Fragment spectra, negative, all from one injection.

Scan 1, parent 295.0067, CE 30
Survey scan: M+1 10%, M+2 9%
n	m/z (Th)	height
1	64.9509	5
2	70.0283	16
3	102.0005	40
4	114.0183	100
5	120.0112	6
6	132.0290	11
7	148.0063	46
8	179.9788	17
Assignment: C8H11N2O6S2-; most likely C8H12N2O6S2 as [M-H]-. No structure assigned. Likely class: Carboxylic acids and derivatives. Retention 81 s.
Ranked candidates for C8H12N2O6S2 [M-H]-: 0.48 O=CNC(CSSCC(NC=O)C(=O)O)C(=O)O; 0.12 O=CNC(CSSCC(C=O)NC(=O)O)C(=O)O; 0.06 NC(CSSCC(C(=O)O)N(C=O)C=O)C(=O)O; 0.34 not listed

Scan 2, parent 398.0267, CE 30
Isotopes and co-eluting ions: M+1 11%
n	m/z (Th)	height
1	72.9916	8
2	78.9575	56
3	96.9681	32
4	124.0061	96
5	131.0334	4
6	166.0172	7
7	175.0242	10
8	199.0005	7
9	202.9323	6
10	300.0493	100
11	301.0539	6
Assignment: Assigned ions: 300.0493 C8H15NO9P-, 78.9575 O3P-. The ion is C8H18NO13P2-. Retention 78 s.

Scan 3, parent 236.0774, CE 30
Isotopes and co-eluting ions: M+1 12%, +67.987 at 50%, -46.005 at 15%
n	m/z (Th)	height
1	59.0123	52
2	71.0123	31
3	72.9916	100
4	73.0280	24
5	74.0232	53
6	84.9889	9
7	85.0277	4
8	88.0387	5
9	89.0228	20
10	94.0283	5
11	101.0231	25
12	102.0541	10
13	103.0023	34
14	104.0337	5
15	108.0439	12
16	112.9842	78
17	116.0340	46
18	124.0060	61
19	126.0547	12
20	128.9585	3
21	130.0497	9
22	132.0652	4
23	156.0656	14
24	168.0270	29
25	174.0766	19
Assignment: Fragments: 74.0232 C2H4NO2-, 72.9916 C2HO3-. The ion is C8H14NO7-. Retention 91 s.

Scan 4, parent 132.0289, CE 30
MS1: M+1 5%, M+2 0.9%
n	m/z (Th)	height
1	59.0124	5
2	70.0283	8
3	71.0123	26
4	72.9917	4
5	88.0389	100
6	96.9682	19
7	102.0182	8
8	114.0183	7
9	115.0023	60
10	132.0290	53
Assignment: Main product ions: 115.0023 C4H3O4-, 88.0389 C3H6NO2-. The ion is C4H6NO4-. Likely class: Carboxylic acids and derivatives. Retention 83 s.

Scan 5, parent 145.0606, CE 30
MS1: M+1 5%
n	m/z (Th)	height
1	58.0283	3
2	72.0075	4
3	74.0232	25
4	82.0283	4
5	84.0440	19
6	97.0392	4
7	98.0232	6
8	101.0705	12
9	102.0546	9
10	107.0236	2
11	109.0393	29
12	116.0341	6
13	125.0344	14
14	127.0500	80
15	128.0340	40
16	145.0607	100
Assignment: The ion is C5H9N2O3-. Retention 87 s.

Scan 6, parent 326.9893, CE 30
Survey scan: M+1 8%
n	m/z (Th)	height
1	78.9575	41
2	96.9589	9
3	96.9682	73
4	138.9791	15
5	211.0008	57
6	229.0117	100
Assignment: The ion is C5H13O12P2-. Retention 77 s.

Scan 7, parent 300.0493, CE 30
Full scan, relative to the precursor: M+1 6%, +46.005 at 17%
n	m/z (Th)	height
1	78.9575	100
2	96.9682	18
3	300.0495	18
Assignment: Main product ions: 96.9682 H2O4P-, 78.9575 O3P-. C8H15NO9P-; most likely C8H16NO9P as [M-H]-. No structure assigned. Likely class: Organooxygen compounds. Retention 74 s.
Ranked candidates for C8H16NO9P [M-H]-: 0.28 N-Acetyl-glucosamine 1-phosphate, CC(=O)NC1C(OP(=O)(O)O)OC(CO)C(O)C1O; 0.05 N-Acetyl-D-Glucosamine 6-Phosphate, CC(=O)NC1C(O)OC(COP(=O)(O)O)C(O)C1O; 0.67 not listed

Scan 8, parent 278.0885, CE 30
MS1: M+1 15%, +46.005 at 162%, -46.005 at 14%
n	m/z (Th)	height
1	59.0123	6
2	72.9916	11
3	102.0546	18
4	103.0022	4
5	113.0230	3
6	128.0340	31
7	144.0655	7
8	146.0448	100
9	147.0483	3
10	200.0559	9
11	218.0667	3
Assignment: Fragment formulas: 146.0448 C5H8NO4-, 128.0340 C5H6NO3-, 102.0546 C4H8NO2-, 72.9916 C2HO3-. The ion is C10H16NO8-. Retention 82 s.

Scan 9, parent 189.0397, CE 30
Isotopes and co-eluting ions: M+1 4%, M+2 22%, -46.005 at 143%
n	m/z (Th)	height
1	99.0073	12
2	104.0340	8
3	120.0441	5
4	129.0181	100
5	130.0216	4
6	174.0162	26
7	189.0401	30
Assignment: The ion is C7H9O6-. Retention 94 s.

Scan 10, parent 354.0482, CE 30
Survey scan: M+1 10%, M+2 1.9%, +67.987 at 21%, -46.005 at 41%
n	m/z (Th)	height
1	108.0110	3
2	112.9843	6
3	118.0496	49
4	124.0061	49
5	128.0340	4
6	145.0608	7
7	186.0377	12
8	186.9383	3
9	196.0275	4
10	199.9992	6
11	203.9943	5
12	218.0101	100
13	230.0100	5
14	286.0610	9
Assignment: The ion is C9H17NNaO10S-. This ion alone may not settle the call. Retention 89 s.

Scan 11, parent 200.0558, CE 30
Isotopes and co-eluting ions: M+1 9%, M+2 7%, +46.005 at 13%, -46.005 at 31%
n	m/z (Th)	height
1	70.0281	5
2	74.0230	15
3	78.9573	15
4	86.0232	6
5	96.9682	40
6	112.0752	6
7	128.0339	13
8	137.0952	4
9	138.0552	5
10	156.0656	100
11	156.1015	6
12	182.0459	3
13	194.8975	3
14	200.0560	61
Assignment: The ion is C8H10NO5-. Likely class: Carboxylic acids and derivatives. Retention 76 s.

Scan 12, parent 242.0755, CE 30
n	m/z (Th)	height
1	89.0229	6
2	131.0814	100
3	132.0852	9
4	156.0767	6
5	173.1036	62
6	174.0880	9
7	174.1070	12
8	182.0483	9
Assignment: Unknown. Retention 93 s.

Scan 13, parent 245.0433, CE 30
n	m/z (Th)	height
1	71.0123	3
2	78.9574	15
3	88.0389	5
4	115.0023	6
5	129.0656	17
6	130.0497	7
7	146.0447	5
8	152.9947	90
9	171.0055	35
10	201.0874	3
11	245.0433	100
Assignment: Main product ions: 171.0055 C3H8O6P-, 152.9947 C3H6O5P-, 115.0023 C4H3O4-, 78.9574 O3P-. The ion is C6H14O8P-. Retention 82 s.

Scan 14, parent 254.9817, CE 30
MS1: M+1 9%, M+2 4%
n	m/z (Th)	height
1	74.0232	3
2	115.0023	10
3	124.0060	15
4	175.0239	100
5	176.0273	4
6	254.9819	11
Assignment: Peaks explained: 175.0239 C6H7O6-, 115.0023 C4H3O4-. C6H7O9S-; most likely C6H8O9S as [M-H]-. No structure assigned. Retention 86 s.
Ranked candidates for C6H8O9S [M-H]-: 0.26 ascorbic acid 2-sulfate, O=C1OC(C(O)CO)C(O)=C1OS(=O)(=O)O; 0.08 Ascorbic acid 3-sulfate, O=C1OC(C(O)CO)C(OS(=O)(=O)O)=C1O; 0.66 not listed

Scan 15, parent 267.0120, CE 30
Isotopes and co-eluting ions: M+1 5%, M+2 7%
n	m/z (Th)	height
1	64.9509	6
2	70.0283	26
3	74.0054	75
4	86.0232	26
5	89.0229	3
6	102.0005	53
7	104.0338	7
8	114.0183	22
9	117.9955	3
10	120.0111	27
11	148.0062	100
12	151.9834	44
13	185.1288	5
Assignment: The ion is C7H11N2O5S2-. Retention 85 s.

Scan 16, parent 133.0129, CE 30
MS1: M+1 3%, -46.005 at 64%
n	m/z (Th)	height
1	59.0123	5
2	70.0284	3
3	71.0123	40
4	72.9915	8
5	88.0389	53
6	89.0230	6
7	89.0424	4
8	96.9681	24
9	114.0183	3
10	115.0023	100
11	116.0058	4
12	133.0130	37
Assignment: Fragment formulas: 115.0023 C4H3O4-, 89.0230 C3H5O3-, 72.9915 C2HO3-, 71.0123 C3H3O2-. The ion is C4H5O5-. Retention 84 s.

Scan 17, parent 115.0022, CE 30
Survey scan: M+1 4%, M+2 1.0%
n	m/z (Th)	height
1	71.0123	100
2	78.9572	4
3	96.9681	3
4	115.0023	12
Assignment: The ion is C4H3O4-. May be an in-source fragment. Retention 75 s.

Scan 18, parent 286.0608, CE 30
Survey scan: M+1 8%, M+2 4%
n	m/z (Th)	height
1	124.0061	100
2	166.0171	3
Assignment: C8H16NO8S-; most likely C8H17NO8S as [M-H]-. No structure assigned. Retention 87 s.

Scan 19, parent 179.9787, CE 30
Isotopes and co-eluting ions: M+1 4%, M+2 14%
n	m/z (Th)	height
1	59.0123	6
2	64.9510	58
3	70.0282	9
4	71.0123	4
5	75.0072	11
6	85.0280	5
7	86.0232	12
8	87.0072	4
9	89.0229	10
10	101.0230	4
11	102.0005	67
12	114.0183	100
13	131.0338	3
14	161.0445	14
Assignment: The ion is C4H6NO3S2-. Retention 82 s.

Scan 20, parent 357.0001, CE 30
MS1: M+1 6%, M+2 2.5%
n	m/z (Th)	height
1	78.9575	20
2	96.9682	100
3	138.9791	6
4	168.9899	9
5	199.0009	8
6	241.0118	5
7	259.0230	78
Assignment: Fragments: 199.0009 C4H8O7P-, 168.9899 C3H6O6P-, 96.9682 H2O4P-, 78.9575 O3P-. The ion is C6H15O13P2-. Retention 76 s.

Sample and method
Sample origin: Mus musculus
Instrument: Thermo Q Exactive Orbitrap
Study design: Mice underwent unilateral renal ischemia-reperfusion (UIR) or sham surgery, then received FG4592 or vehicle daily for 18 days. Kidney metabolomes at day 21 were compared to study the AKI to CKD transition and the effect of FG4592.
Material: kidney
Strain: C57BL/6
Method: negative mode
Treatment: unilateral ischemia-reperfusion (UIR)
Time: day 21 after surgery
Project: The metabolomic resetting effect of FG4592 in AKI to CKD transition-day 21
